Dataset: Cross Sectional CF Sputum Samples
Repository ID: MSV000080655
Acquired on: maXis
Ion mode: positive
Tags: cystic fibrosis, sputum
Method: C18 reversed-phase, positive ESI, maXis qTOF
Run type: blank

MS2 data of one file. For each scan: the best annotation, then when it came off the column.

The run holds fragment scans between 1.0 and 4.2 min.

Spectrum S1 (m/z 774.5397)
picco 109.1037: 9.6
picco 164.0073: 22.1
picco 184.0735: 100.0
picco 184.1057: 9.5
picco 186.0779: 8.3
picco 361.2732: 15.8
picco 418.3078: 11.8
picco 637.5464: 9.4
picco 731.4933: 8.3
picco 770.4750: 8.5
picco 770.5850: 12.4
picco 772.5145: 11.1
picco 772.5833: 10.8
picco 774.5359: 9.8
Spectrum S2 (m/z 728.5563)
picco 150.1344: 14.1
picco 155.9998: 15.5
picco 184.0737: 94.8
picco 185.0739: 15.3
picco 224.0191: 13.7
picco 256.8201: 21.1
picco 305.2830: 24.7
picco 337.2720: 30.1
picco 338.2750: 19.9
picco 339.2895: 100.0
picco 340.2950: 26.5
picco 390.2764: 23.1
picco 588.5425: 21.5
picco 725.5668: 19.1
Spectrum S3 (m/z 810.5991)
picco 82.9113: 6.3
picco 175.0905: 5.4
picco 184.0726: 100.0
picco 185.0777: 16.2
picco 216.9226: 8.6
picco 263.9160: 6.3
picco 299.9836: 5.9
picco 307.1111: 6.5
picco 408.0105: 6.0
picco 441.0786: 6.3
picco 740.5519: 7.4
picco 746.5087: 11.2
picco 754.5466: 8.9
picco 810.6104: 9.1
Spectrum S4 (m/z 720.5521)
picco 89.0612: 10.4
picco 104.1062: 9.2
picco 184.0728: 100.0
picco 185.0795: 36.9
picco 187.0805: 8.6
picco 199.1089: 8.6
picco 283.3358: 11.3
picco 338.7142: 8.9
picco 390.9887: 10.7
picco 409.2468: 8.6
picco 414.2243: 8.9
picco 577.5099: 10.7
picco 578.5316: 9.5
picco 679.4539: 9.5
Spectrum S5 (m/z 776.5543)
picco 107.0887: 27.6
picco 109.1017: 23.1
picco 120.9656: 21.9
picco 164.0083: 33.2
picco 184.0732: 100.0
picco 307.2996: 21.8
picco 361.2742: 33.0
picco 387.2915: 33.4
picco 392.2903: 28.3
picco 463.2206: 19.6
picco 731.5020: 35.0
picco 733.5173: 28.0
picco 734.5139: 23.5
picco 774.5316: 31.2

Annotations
S1 (774.5397): Tentative composition C45H77NO7P+. Class: Glycerophospholipids. Eluted at 106 s.
Assigned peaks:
  361.2732 C23H37O3+
  774.5359 C45H77NO7P+ precursor
S2 (728.5563): Tentative composition C41H79NO7P+. Class: Glycerophospholipids. Eluted at 101 s.
Assigned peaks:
  305.2830 C21H37O+
  337.2720 C21H37O3+
  339.2895 C21H39O3+
S3 (810.5991): Lipid: PC 38:4 (C46H84NO8P, [M+H]+). Eluted at 253 s.
S4 (720.5521): Lipid: PC 31:0 (C39H78NO8P, [M+H]+). Eluted at 97 s.
Assigned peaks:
  104.1062 C5H14NO+
  199.1089 C7H20O4P+
  283.3358 C20H43+
  414.2243 C17H37NO8P+
S5 (776.5543): Precursor ion composition C45H79NO7P+; no structure assigned. Eluted at 175 s.
Assigned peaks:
  109.1017 C8H13+
  307.2996 C21H39O+
  361.2742 C23H37O3+
  392.2903 C20H43NO4P+
  731.5020 C43H72O7P+ (loss of C2H7N)
  733.5173 C43H74O7P+ (loss of C2H5N)
  734.5139 C42H73NO7P+ (loss of C3H6)
